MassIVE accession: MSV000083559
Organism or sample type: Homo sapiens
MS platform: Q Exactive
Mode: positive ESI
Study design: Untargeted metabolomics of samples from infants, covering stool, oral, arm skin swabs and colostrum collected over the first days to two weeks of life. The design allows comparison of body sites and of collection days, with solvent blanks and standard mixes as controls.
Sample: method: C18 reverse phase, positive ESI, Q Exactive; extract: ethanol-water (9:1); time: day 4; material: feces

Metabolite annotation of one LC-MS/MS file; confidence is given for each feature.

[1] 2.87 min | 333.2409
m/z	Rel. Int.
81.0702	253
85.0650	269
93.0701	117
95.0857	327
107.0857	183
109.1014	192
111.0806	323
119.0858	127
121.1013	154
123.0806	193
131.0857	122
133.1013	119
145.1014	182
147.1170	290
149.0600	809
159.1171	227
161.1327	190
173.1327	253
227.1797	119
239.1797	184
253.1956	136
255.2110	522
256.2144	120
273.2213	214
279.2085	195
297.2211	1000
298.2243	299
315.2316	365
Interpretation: Likely formula C21H32O3 ([M+H]+, ion C21H33O3+).
Assigned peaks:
  315.2316: C21H31O2+ (H2O lost)
  297.2211: C21H29O+ (2 H2O lost)
  273.2213: C19H29O+ (C2H4O2 lost)
  255.2110: C19H27+ (C2H6O3 lost)
  253.1956: C19H25+ (C2H8O3 lost)
  239.1797: C18H23+ (C3H10O3 lost)
  227.1797: C17H23+
  173.1327: C13H17+
  161.1327: C12H17+
  159.1171: C12H15+
  149.0600: C9H9O2+
  147.1170: C11H15+
  145.1014: C11H13+
  133.1013: C10H13+
  131.0857: C10H11+
  123.0806: C8H11O+
  121.1013: C9H13+
  119.0858: C9H11+
  111.0806: C7H11O+
  109.1014: C8H13+
  107.0857: C8H11+
  95.0857: C7H11+
  93.0701: C7H9+
  85.0650: C5H9O+
  81.0702: C6H9+
Chance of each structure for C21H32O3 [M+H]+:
  17-Hydroxypregnane-3,20-dione, CC(=O)C1(O)CCC2C3CCC4CC(=O)CCC4(C)C3CCC21C, p=0.06
  Alfaxalone, CC(=O)C1CCC2C3CCC4CC(O)CCC4(C)C3C(=O)CC12C, p=0.04
  not listed, p=0.90

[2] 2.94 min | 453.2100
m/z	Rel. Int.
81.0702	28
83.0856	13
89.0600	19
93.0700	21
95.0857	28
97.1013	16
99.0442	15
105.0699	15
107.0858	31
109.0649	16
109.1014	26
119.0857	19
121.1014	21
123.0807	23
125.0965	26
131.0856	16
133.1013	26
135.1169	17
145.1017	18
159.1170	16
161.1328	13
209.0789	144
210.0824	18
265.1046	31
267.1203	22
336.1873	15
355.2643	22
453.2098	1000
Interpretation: Likely formula C21H34O9 ([M+Na]+, ion C21H34NaO9+).
Assigned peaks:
  453.2098: C21H34NaO9+ precursor
  267.1203: C12H20NaO5+
  265.1046: C12H18NaO5+
  209.0789: C9H14NaO4+
  161.1328: C12H17+
  159.1170: C12H15+
  145.1017: C11H13+
  135.1169: C10H15+
  133.1013: C10H13+
  131.0856: C10H11+
  125.0965: C8H13O+
  123.0807: C8H11O+
  121.1014: C9H13+
  119.0857: C9H11+
  109.1014: C8H13+
  109.0649: C7H9O+
  107.0858: C8H11+
  105.0699: C8H9+
  99.0442: C5H7O2+
  97.1013: C7H13+
  95.0857: C7H11+
  93.0700: C7H9+
  89.0600: C4H9O2+
  83.0856: C6H11+
  81.0702: C6H9+

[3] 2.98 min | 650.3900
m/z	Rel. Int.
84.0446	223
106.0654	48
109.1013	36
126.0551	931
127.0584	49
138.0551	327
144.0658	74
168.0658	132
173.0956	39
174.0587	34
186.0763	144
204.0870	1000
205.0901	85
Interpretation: The ion is C35H56NO10+.
Assigned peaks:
  204.0870: C8H14NO5+
  186.0763: C8H12NO4+
  168.0658: C8H10NO3+
  144.0658: C6H10NO3+
  138.0551: C7H8NO2+
  126.0551: C6H8NO2+
  106.0654: C7H8N+
  84.0446: C4H6NO+

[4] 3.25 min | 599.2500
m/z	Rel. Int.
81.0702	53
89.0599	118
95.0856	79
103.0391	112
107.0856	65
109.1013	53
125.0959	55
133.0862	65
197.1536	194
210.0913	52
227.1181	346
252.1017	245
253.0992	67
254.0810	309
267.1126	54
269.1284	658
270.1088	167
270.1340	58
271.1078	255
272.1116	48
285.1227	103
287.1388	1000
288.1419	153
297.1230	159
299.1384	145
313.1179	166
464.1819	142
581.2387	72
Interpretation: Likely formula C33H34N4O7 ([M+H]+, ion C33H35N4O7+). Class: Tetrapyrroles and derivatives.
Assigned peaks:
  581.2387: C33H33N4O6+ (H2O lost)
  464.1819: C25H26N3O6+
  313.1179: C17H17N2O4+
  299.1384: C17H19N2O3+
  297.1230: C17H17N2O3+
  287.1388: C16H19N2O3+
  285.1227: C16H17N2O3+
  271.1078: C15H15N2O3+
  270.1088: C11H16N3O5+
  269.1284: C16H17N2O2+
  267.1126: C16H15N2O2+
  254.0810: C15H12NO3+
  253.0992: C15H13N2O2+
  252.1017: C16H14NO2+
  227.1181: C14H15N2O+
  210.0913: C14H12NO+
  197.1536: C12H21O2+
  125.0959: C8H13O+
  109.1013: C8H13+
  107.0856: C8H11+
  103.0391: C4H7O3+
  95.0856: C7H11+
  81.0702: C6H9+
Chance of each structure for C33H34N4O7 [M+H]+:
  C=CC1=C(C)C(=Cc2[nH]c(C(=O)c3[nH]c(C=C4NC(=O)C(C)=C4C=C)c(C)c3CCC(=O)O)c(CCC(=O)O)c2C)NC1=O, p=0.45
  not listed, p=0.55

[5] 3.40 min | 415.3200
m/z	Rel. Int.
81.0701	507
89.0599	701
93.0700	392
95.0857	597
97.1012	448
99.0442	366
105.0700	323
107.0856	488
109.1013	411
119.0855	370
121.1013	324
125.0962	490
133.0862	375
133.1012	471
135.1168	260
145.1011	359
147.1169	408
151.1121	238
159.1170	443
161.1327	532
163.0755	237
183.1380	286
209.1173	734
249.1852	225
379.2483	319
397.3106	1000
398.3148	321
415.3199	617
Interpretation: The ion is C27H43O3+. Class: Steroids and steroid derivatives.
Assigned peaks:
  415.3199: C27H43O3+ precursor
  397.3106: C27H41O2+ (H2O lost)
  249.1852: C16H25O2+
  209.1173: C12H17O3+
  183.1380: C11H19O2+
  163.0755: C10H11O2+
  161.1327: C12H17+
  159.1170: C12H15+
  151.1121: C10H15O+
  147.1169: C11H15+
  145.1011: C11H13+
  135.1168: C10H15+
  133.1012: C10H13+
  125.0962: C8H13O+
  121.1013: C9H13+
  119.0855: C9H11+
  109.1013: C8H13+
  107.0856: C8H11+
  105.0700: C8H9+
  99.0442: C5H7O2+
  97.1012: C7H13+
  95.0857: C7H11+
  93.0700: C7H9+
  81.0701: C6H9+

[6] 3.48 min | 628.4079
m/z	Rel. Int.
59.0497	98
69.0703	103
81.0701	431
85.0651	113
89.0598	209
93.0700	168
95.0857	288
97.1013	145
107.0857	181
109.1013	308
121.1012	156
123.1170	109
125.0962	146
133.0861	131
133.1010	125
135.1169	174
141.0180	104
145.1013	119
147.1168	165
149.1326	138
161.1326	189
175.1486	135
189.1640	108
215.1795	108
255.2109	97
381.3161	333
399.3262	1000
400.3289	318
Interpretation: Likely formula C33H54O10 ([M+NH4]+, ion C33H58NO10+). Class: Steroids and steroid derivatives.
Assigned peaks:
  399.3262: C27H43O2+
  255.2109: C19H27+
  215.1795: C16H23+
  189.1640: C14H21+
  175.1486: C13H19+
  161.1326: C12H17+
  149.1326: C11H17+
  147.1168: C11H15+
  145.1013: C11H13+
  141.0180: C6H5O4+
  135.1169: C10H15+
  133.1010: C10H13+
  133.0861: C6H13O3+
  125.0962: C8H13O+
  123.1170: C9H15+
  121.1012: C9H13+
  109.1013: C8H13+
  107.0857: C8H11+
  97.1013: C7H13+
  95.0857: C7H11+
  93.0700: C7H9+
  89.0598: C4H9O2+
  85.0651: C5H9O+
  81.0701: C6H9+
  69.0703: C5H9+
  59.0497: C3H7O+

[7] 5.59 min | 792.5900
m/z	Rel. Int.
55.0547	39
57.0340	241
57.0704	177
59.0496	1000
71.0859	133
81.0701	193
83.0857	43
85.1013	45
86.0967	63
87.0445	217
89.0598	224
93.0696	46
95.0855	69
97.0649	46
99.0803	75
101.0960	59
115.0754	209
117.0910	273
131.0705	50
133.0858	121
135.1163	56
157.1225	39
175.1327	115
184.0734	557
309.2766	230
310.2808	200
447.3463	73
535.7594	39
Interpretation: Level 3: PC O-38:6 | C46H82NO7P | [M+H]+.
Assigned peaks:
  447.3463: C28H47O4+
  184.0734: C5H15NO4P+
  175.1327: C9H19O3+
  135.1163: C10H15+
  131.0705: C6H11O3+
  117.0910: C6H13O2+
  115.0754: C6H11O2+
  101.0960: C6H13O+
  99.0803: C6H11O+
  97.0649: C6H9O+
  95.0855: C7H11+
  93.0696: C7H9+
  87.0445: C4H7O2+
  86.0967: C5H12N+
  85.1013: C6H13+
  83.0857: C6H11+
  81.0701: C6H9+
  71.0859: C5H11+
  59.0496: C3H7O+
  57.0704: C4H9+
  57.0340: C3H5O+

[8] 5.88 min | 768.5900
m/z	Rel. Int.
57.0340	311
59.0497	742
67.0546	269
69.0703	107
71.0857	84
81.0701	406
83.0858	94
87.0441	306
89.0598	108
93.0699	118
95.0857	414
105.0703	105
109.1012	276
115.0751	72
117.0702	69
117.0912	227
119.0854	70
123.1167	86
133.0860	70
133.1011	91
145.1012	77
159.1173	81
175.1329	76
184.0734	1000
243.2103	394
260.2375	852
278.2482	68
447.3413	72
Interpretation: Level 3: PC O-36:4 | C44H82NO7P | [M+H]+.
Assigned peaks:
  278.2482: C18H32NO+
  260.2375: C18H30N+
  243.2103: C18H27+
  184.0734: C5H15NO4P+
  175.1329: C9H19O3+
  159.1173: C12H15+
  145.1012: C11H13+
  133.1011: C10H13+
  123.1167: C9H15+
  119.0854: C9H11+
  117.0912: C6H13O2+
  117.0702: C9H9+
  115.0751: C6H11O2+
  109.1012: C8H13+
  105.0703: C8H9+
  95.0857: C7H11+
  93.0699: C7H9+
  87.0441: C4H7O2+
  83.0858: C6H11+
  81.0701: C6H9+
  71.0857: C5H11+
  69.0703: C5H9+
  67.0546: C5H7+
  59.0497: C3H7O+
  57.0340: C3H5O+

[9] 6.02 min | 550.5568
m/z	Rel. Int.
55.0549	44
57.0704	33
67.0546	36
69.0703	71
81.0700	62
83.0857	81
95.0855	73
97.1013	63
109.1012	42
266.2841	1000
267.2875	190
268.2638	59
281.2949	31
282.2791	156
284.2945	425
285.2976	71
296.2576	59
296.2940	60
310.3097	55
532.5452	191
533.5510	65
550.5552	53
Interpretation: The ion is C36H72NO2+.
Assigned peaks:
  550.5552: C36H72NO2+ precursor
  532.5452: C36H70NO+ (H2O lost)
  310.3097: C20H40NO+
  296.2940: C19H38NO+
  296.2576: C18H34NO2+
  284.2945: C18H38NO+
  282.2791: C18H36NO+
  268.2638: C17H34NO+
  266.2841: C18H36N+
  109.1012: C8H13+
  97.1013: C7H13+
  95.0855: C7H11+
  83.0857: C6H11+
  81.0700: C6H9+
  69.0703: C5H9+
  55.0549: C4H7+

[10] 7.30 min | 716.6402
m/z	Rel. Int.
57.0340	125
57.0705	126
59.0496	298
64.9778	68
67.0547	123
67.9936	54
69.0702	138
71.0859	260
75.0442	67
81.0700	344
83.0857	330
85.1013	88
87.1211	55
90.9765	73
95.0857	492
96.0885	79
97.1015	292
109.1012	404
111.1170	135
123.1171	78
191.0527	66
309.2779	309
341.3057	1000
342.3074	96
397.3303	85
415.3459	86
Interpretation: Likely formula C42H82O7 ([M+NH4]+, ion C42H86NO7+). Class: Glycerolipids.
Assigned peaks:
  341.3057: C21H41O3+
  309.2779: C20H37O2+
  123.1171: C9H15+
  111.1170: C8H15+
  109.1012: C8H13+
  97.1015: C7H13+
  95.0857: C7H11+
  85.1013: C6H13+
  83.0857: C6H11+
  81.0700: C6H9+
  75.0442: C3H7O2+
  71.0859: C5H11+
  69.0702: C5H9+
  67.0547: C5H7+
  59.0496: C3H7O+
  57.0705: C4H9+
  57.0340: C3H5O+
Chance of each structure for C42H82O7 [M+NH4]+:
  CCCCCCCCCCCCCCCCCC(=O)OCC(COCC(O)CO)OC(=O)CCCCCCCCCCCCCCCCC, p=0.16
  CCCCCCCCCCCCCCCCCC(=O)OCC(COC(=O)CCCCCCCCCCCCCCCCC)OCC(O)CO (in silico), p=0.06
  CCCCCCCCCCCCCCCCCC(=O)OCC(O)COCC(CO)OC(=O)CCCCCCCCCCCCCCCCC, p=0.05
  CC(C)CCCCCCCCCCCCCCC(=O)OCC(O)COCC(O)COC(=O)CCCCCCCCCCCCCCC(C)C, p=0.05
  CCCCCCCCCCCCCCCCCC(=O)OCC(O)COCC(O)COC(=O)CCCCCCCCCCCCCCCCC, p=0.04
  not listed, p=0.64

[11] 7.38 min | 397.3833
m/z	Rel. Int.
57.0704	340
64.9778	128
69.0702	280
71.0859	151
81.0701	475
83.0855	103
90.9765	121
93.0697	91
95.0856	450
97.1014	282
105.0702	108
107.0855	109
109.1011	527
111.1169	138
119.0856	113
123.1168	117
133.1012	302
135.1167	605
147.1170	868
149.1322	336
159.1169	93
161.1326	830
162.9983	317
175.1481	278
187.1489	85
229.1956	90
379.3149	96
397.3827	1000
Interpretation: The ion is C29H49+. Class: Steroids and steroid derivatives.
Assigned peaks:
  397.3827: C29H49+ precursor
  229.1956: C17H25+
  187.1489: C14H19+
  175.1481: C13H19+
  161.1326: C12H17+
  159.1169: C12H15+
  149.1322: C11H17+
  147.1170: C11H15+
  135.1167: C10H15+
  133.1012: C10H13+
  123.1168: C9H15+
  119.0856: C9H11+
  111.1169: C8H15+
  109.1011: C8H13+
  107.0855: C8H11+
  105.0702: C8H9+
  97.1014: C7H13+
  95.0856: C7H11+
  93.0697: C7H9+
  83.0855: C6H11+
  81.0701: C6H9+
  71.0859: C5H11+
  69.0702: C5H9+
  57.0704: C4H9+
Chance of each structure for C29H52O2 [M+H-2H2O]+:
  CCC(CCC(C)C1CCC2C3CCC4CC(O)CCC4(C)C3CC(O)C12C)C(C)C, p=0.06
  Stigmastane-3,6-diol, CCC(CCC(C)C1CCC2C3CC(O)C4CC(O)CCC4(C)C3CCC12C)C(C)C, p=0.05
  not listed, p=0.89
